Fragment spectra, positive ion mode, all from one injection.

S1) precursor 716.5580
{(184.074, 100%) (577.521, 45%)(C37H69O4+) (578.514, 18%)(C36H68NO4+) (716.562, 12%)(C40H79NO7P+ precursor) (124.997, 10%) (185.080, 8%) (265.250, 5%)}
Annotation: Level 3: PC O-32:2 | C40H78NO7P | [M+H]+. Retention time: 598 s.

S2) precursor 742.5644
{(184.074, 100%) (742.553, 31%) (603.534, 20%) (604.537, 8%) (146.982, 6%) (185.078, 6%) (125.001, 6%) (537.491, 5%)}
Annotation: Not annotated. Retention time: 617 s.

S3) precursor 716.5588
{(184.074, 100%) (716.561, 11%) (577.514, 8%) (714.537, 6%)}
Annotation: ether phosphatidylcholine; PC O-32:2; C40H78NO7P; [M+H]+. Retention time: 619 s.

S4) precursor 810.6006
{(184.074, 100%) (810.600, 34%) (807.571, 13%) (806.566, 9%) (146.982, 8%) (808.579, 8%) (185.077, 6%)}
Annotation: Likely formula C46H84NO8P ([M+H]+, ion C46H85NO8P+). Class: Glycerophospholipids. Estimated probability 0.98. Retention time: 620 s.

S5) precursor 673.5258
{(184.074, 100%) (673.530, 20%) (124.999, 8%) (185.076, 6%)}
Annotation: Likely formula C37H73N2O6P ([M+H]+, ion C37H74N2O6P+). Class: Sphingolipids. Estimated probability 0.97. Retention time: 620 s.

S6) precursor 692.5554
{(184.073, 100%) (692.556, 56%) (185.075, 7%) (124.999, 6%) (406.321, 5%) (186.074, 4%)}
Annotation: ether phosphatidylcholine; PC O-30:0; C38H78NO7P; [M+H]+. Only the total of carbons and double bonds is known. Retention time: 626 s.

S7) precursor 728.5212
{(184.075, 100%) (728.527, 8%)(C40H75NO8P+ precursor) (98.983, 6%)(H4O4P+) (585.534, 6%) (124.997, 5%) (726.552, 5%)}
Annotation: Level 3: PC 32:3 | C40H74NO8P | [M+H]+. Retention time: 639 s.

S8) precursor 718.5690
{(184.074, 100%) (718.571, 25%)(C40H81NO7P+ precursor) (577.522, 6%)(C37H69O4+) (185.075, 6%) (716.555, 6%) (124.999, 4%)}
Annotation: Likely formula C40H80NO7P ([M+H]+, ion C40H81NO7P+). Class: Glycerophospholipids. Estimated probability 0.99. Retention time: 640 s.

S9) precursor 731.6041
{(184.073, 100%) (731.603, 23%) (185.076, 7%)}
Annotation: [M+H]+ of SM 36:1;O2, C41H83N2O6P (rule-based lipid annotation). Retention time: 641 s.

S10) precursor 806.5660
{(184.074, 100%) (806.569, 24%)(C46H81NO8P+ precursor) (146.982, 14%) (601.520, 5%)(C39H69O4+) (623.499, 4%)}
Annotation: Likely formula C46H80NO8P ([M+H]+, ion C46H81NO8P+). Class: Glycerophospholipids. Estimated probability 0.93. Retention time: 653 s.

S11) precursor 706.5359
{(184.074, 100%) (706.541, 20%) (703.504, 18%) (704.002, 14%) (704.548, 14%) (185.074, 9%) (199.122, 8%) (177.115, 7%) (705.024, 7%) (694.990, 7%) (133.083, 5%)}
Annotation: Fragments are those of a phosphatidylcholine. Mass fits PC 30:0, C38H76NO8P, as [M+H]+. Retention time: 653 s.

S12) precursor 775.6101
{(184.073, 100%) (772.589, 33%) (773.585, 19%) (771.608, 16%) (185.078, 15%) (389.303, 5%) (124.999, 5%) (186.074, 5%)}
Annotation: Unknown. Retention time: 659 s.

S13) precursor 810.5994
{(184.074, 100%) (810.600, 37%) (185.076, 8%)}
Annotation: Likely formula C46H84NO8P ([M+H]+, ion C46H85NO8P+). Class: Glycerophospholipids. Estimated probability 0.97. Retention time: 661 s.

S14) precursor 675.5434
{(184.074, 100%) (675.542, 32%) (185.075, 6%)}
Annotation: Level 3: SM 32:1;O2 | C37H75N2O6P | [M+H]+. Retention time: 667 s.

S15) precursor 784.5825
{(184.074, 100%) (784.585, 23%)(C44H83NO8P+ precursor) (782.572, 22%) (146.981, 11%) (185.077, 7%) (756.556, 6%)(C42H79NO8P+ loss of C2H4) (734.564, 5%) (124.999, 5%)}
Annotation: Likely formula C44H82NO8P ([M+H]+, ion C44H83NO8P+). Class: Glycerophospholipids. Estimated probability 0.95. Retention time: 668 s.

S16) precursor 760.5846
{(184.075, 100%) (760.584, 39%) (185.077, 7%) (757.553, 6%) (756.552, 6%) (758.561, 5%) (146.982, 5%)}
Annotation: Likely formula C42H82NO8P ([M+H]+, ion C42H83NO8P+). Class: Glycerophospholipids. Estimated probability 0.97. Retention time: 670 s.

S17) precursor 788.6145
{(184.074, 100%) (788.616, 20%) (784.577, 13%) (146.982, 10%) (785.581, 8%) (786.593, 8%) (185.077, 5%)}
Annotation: Likely formula C44H86NO8P ([M+H]+, ion C44H87NO8P+). Class: Glycerophospholipids. Estimated probability 0.93. Retention time: 670 s.

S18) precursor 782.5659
{(184.073, 100%) (782.567, 45%)(C42H82NNaO8P+ precursor) (146.982, 28%) (599.499, 7%) (734.566, 7%) (577.512, 6%) (756.545, 6%)(C40H80NNaO8P+ loss of C2H2) (125.000, 5%) (185.077, 5%)}
Annotation: Ion formula C42H82NNaO8P+; adduct and structure open. Class: Glycerophospholipids. Estimated probability 0.97. Retention time: 671 s.

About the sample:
Organism: Homo sapiens
Instrument: maXis
Preparation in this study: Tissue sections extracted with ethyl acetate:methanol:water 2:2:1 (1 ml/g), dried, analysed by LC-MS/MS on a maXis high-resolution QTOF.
This injection: extract: ethyl acetate:methanol:water 2:2:1; material: lung tissue; clinical group: cystic fibrosis
Dataset: Cystic Fibrosis Human lung tissue
